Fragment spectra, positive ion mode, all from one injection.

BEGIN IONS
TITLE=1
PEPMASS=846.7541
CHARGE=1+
109.101 7 C8H13+
121.101 4 C9H13+
123.116 5 C9H15+
135.119 4
137.132 3
149.132 3
211.206 3
237.221 4
239.238 3
245.227 4
263.237 10 C18H31O+
265.255 4
547.471 57 C35H63O4+
548.476 25
549.487 100 C35H65O4+
550.491 37
551.498 11
573.488 79 C37H65O4+
574.490 33
575.501 63 C37H67O4+
576.509 23 C37H68O4+•
577.510 8
601.520 48 C39H69O4+
602.520 24
603.533 3
829.731 8 C53H97O6+ loss of NH3
830.729 5 C52H96NO6+ loss of CH4
846.755 41 C53H100NO6+ precursor
END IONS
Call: triacylglycerol; TG 50:3; C53H96O6; [M+NH4]+. Observed at 504 s. Collision energy 20.

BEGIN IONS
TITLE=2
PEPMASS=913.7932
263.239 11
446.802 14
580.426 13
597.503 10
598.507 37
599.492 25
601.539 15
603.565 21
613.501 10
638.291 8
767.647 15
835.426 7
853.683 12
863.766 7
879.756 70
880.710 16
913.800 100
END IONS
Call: No annotation. Observed at 515 s. Collision energy 20.

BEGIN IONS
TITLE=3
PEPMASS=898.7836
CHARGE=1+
109.101 3
121.102 3
123.117 3
135.117 3
149.132 2
163.148 2
245.227 3
263.236 7 C18H31O+
265.252 3
337.272 3
339.288 3
599.502 57 C39H67O4+
600.506 25
601.518 100 C39H69O4+
602.521 42
603.527 10
881.757 14 C57H101O6+ loss of NH3
882.758 9 C56H100NO6+ loss of CH4
883.764 3
898.784 25 C57H104NO6+ precursor
END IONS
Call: Level 3: TG 54:5 | C57H100O6 | [M+NH4]+. Observed at 509 s. Collision energy 20.

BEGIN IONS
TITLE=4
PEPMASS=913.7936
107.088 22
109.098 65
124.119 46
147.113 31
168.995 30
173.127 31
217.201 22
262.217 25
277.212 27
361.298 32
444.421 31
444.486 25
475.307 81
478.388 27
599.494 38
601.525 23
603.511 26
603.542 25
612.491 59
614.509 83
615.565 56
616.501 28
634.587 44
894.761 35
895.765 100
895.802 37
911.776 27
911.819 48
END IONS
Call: Not annotated. Observed at 508 s. Collision energy 20.

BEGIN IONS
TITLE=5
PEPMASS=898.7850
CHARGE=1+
109.102 4
121.102 3
123.118 3
135.117 3
149.133 2
245.226 3
263.236 7 C18H31O+
265.252 3
337.273 3
339.289 3
599.502 59 C39H67O4+
600.506 25
601.518 100 C39H69O4+
602.522 42
603.526 9
881.758 14 C57H101O6+ loss of NH3
882.763 9
883.765 3
898.784 26 C57H104NO6+ precursor
END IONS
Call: triacylglycerol; TG 54:5; C57H100O6; [M+NH4]+. Observed at 511 s. Collision energy 20.

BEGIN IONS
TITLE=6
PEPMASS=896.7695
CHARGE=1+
109.100 3
121.102 5 C9H13+
123.116 3
135.116 4 C10H15+
149.133 3
163.146 3
193.139 5
243.212 3
245.224 5
263.230 5
339.302 4
597.510 6 C36H69O6+
599.462 7
599.504 83 C39H67O4+
600.467 3
600.505 22
601.518 100 C39H69O4+
602.493 6
602.524 21
679.531 6
879.714 4
879.771 7
880.693 5
880.749 3
880.788 3
881.753 12
882.722 4
896.763 11 C57H102NO6+ precursor
END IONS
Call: triacylglycerol; TG 54:6; C57H98O6; [M+NH4]+. Observed at 506 s. Collision energy 20.

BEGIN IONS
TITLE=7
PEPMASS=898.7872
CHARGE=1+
109.102 3
121.102 3
123.117 3
135.118 3
149.133 2
245.226 3
263.237 7 C18H31O+
265.252 3
337.273 3
339.289 3
599.503 61 C39H67O4+
600.506 26
601.519 100 C39H69O4+
602.522 43
603.527 9
881.758 14 C57H101O6+ loss of NH3
882.761 9 C56H100NO6+ loss of CH4
883.766 3
898.785 28 C57H104NO6+ precursor
END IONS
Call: triacylglycerol; TG 54:5; C57H100O6; [M+NH4]+. Sum composition; the individual chains are not resolved. Observed at 515 s. Collision energy 20.

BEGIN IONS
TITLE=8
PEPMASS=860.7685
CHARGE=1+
109.097 9
121.102 3
133.104 3
135.117 4
245.229 4
263.236 7 C18H31O+
319.267 4
561.485 47 C36H65O4+
562.471 4
562.498 18 C36H66O4+•
563.501 93 C36H67O4+
564.511 39
565.519 3
575.499 74
576.508 37 C37H68O4+•
577.513 20
577.542 5
578.527 7
587.500 100 C38H67O4+
588.504 52
589.519 11 C38H69O4+
601.503 9
601.529 18
602.535 8
843.747 9 C54H99O6+ loss of NH3
844.729 6
844.761 4
860.771 39 C54H102NO6+ precursor
END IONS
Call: Level 3: TG 51:3 | C54H98O6 | [M+NH4]+. Observed at 516 s. Collision energy 20.

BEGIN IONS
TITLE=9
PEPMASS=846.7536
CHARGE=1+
109.104 6
239.235 6 C16H31O+
243.207 3
261.219 9
261.237 7
262.226 6
317.246 4
547.463 5
549.470 5
549.494 6
550.480 8 C34H64NO4+
550.520 3
551.500 33 C35H67O4+
552.491 10
552.522 18
553.512 3
573.487 100 C37H65O4+
574.469 15
574.493 36 C37H66O4+•
574.532 4
575.492 18 C36H65NO4+•
576.506 9
601.509 2
603.528 3
811.738 2
829.710 4
830.707 10
846.763 26 C53H100NO6+ precursor
END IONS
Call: [M+NH4]+ of TG 50:3, C53H96O6 (rule-based lipid annotation). Observed at 510 s. Collision energy 20.

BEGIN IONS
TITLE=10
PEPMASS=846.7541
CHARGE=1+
109.101 5 C8H13+
121.101 4
123.118 6 C9H15+
135.116 5 C10H15+
137.132 4 C10H17+
237.221 3
239.235 4
261.222 6 C18H29O+
263.233 6
263.247 3
313.284 3
547.471 48 C35H63O4+
548.474 18
549.486 87 C35H65O4+
550.489 36
551.499 20
552.500 6
573.486 100 C37H65O4+
574.493 38 C37H66O4+•
575.502 64 C37H67O4+
576.506 20
577.508 8
601.516 52 C39H69O4+
602.521 20
603.524 4
829.734 7 C53H97O6+ loss of NH3
830.718 3
846.752 38 C53H100NO6+ precursor
END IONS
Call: Level 3: TG 50:3 | C53H96O6 | [M+NH4]+. Sum composition; the individual chains are not resolved. Observed at 505 s. Collision energy 20.

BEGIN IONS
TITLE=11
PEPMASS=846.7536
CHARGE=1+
111.088 2
121.099 3
163.144 5
239.237 6 C16H31O+
243.202 3
243.214 3
261.218 10
263.222 6 C14H31O4+
547.459 4
549.477 8
549.501 4
551.464 9 C34H63O5+
551.491 14
551.516 6
552.513 5
559.413 3
573.432 3
573.484 100 C37H65O4+
574.488 32
575.496 16
603.514 3
603.546 3
651.727 13
829.698 15
846.747 8 C53H100NO6+ precursor
END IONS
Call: Ion C53H100NO6+, likely [M+NH4]+ of C53H96O6; structure open. Class: Glycerolipids. Observed at 511 s. Collision energy 20.

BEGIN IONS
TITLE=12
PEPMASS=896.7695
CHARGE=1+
109.148 14
121.100 6
133.093 6
135.121 6
149.133 7 C11H17+
243.213 6
261.220 24 C18H29O+
263.238 9 C18H31O+
337.264 16
399.099 6
527.445 7 C35H59O3+
595.479 9
597.482 33
597.518 10
599.492 100 C38H65NO4+•
599.514 75
599.555 5
600.506 56
601.520 72 C39H69O4+
602.512 7
602.539 12 C35H72NO6+
603.525 11
861.723 10
879.691 7
879.748 37 C57H99O6+ loss of NH3
880.728 8
880.755 20 C57H100O6+•
896.771 40 C57H102NO6+ precursor
END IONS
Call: Composition C57H102NO6+; not identified further. Class: Glycerolipids. Observed at 505 s. Collision energy 20.

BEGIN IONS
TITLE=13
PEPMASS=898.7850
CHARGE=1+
109.101 3
121.102 3
123.117 3
135.117 3
149.133 2
163.148 2
245.226 3
263.236 7 C18H31O+
265.252 3
337.273 3
339.289 3
599.502 60 C39H67O4+
600.505 25
601.517 100 C39H69O4+
602.521 43
603.524 9
881.756 14 C57H101O6+ loss of NH3
882.760 9 C56H100NO6+ loss of CH4
883.765 3
898.784 27 C57H104NO6+ precursor
END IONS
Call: Lipid: TG 54:5 (C57H100O6, [M+NH4]+). Observed at 512 s. Collision energy 20.

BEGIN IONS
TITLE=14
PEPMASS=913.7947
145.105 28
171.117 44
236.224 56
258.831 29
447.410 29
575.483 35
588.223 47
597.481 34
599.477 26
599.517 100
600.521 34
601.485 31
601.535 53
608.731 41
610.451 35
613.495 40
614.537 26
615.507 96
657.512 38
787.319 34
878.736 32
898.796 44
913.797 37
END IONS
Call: Not annotated. Observed at 510 s. Collision energy 20.

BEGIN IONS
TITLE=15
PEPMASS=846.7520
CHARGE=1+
109.096 4
121.103 4
137.119 6
239.237 4
261.222 12 C18H29O+
313.274 3
317.244 3
317.260 3
547.473 6 C35H63O4+
548.453 3
548.479 4
549.487 21 C35H65O4+
550.500 7
551.494 14
551.517 15
552.506 7
553.507 4
573.484 100 C37H65O4+
574.483 21 C36H64NO4+
574.503 20 C33H68NO6+
575.506 18 C37H67O4+
576.504 5
601.518 5 C39H69O4+
602.514 7 C38H68NO4+
829.730 4
846.755 17 C53H100NO6+ precursor
END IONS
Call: Composition C53H100NO6+; not identified further. Class: Glycerolipids. Observed at 508 s. Collision energy 20.

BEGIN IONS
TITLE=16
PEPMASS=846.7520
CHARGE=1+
109.101 6 C8H13+
121.103 2
239.232 4
261.219 14
263.230 5
313.277 4
547.456 7
547.480 10
548.483 11 C35H64O4+•
549.484 46 C35H65O4+
550.481 9 C34H64NO4+
550.499 6
551.508 30
552.508 12
573.410 6
573.487 100 C37H65O4+
574.487 29
574.522 6 C37H68NO3+
575.479 6
575.504 29 C37H67O4+
576.504 12
577.522 6 C37H69O4+
601.493 3
601.524 15
602.510 4 C38H68NO4+
602.543 3
829.714 3
846.763 25 C53H100NO6+ precursor
END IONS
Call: Composition C53H100NO6+; not identified further. Class: Glycerolipids. Observed at 507 s. Collision energy 20.

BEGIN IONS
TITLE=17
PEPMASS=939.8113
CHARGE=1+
129.169 48
221.031 11 C10H7NO5+•
263.235 9 C18H31O+
373.308 8
599.500 100
606.007 10
881.772 8 C56H101N2O5+ loss of C3H6O
939.805 82 C59H107N2O6+ precursor
END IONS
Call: Composition C59H107N2O6+; not identified further. Another ion of the same compound would help confirm this. Observed at 516 s. Collision energy 20.

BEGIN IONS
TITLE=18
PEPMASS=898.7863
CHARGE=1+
109.101 4
121.101 3
123.117 3
135.117 3
149.133 2
163.148 2
245.226 3
263.236 7 C18H31O+
265.252 4
319.263 2
337.274 3
339.288 3
599.502 63 C39H67O4+
600.506 26
601.518 100 C39H69O4+
602.522 44
603.526 9
881.758 14 C57H101O6+ loss of NH3
882.761 10 C56H100NO6+ loss of CH4
883.763 3
898.784 28 C57H104NO6+ precursor
END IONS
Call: Lipid: TG 54:5 (C57H100O6, [M+NH4]+). Observed at 513 s. Collision energy 20.

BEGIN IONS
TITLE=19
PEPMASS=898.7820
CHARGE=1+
109.102 3
121.100 3
123.116 4
133.094 2
135.116 2
149.129 2
163.143 3
245.228 3
261.223 3
263.236 7 C18H31O+
265.249 2
319.256 3
337.272 3
339.292 4
599.502 53 C39H67O4+
600.504 31
601.518 100 C39H69O4+
602.310 3
602.521 44
603.523 10
604.528 2
881.754 17 C57H101O6+ loss of NH3
882.763 9
883.763 4
898.782 28 C57H104NO6+ precursor
END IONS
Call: Level 3: TG 54:5 | C57H100O6 | [M+NH4]+. Only the total of carbons and double bonds is known. Observed at 507 s. Collision energy 20.

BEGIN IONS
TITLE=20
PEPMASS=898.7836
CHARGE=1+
109.101 4
121.101 3
123.117 3
135.117 3
149.133 2
245.226 3
263.237 7 C18H31O+
265.252 3
337.274 3
339.288 3
599.503 57 C39H67O4+
600.505 25
601.518 100 C39H69O4+
602.521 40
603.525 9
881.757 15 C57H101O6+ loss of NH3
882.760 10 C56H100NO6+ loss of CH4
883.764 3
898.783 30 C57H104NO6+ precursor
END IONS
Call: [M+NH4]+ of TG 54:5, C57H100O6 (rule-based lipid annotation). Only the total of carbons and double bonds is known. Observed at 510 s. Collision energy 20.

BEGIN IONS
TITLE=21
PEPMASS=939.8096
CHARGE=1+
341.174 31 C21H25O4+
413.194 38 C24H29O6+
528.447 44
599.501 75
613.845 38
939.822 100 C59H107N2O6+ precursor
END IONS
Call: Composition C59H107N2O6+; not identified further. Another ion of the same compound would help confirm this. Observed at 514 s. Collision energy 20.

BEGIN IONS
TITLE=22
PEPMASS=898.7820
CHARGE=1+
109.101 3
121.100 2
123.118 3
135.114 2
137.132 2
149.133 2
163.147 2
245.225 2
263.239 8 C18H31O+
265.252 3
337.274 3
339.288 4
599.503 56 C39H67O4+
600.505 26
601.517 100 C39H69O4+
602.521 45
603.500 2
603.525 9
881.758 14 C57H101O6+ loss of NH3
882.761 10 C56H100NO6+ loss of CH4
883.763 4
898.782 28 C57H104NO6+ precursor
END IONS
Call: Level 3: TG 54:5 | C57H100O6 | [M+NH4]+. Only the total of carbons and double bonds is known. Observed at 508 s. Collision energy 20.

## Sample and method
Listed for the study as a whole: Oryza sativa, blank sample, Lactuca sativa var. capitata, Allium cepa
Acquired on: Waters Xevo G2 Q-Tof
Run details: tissue: seed; organism: Cucurbita maxima
Title: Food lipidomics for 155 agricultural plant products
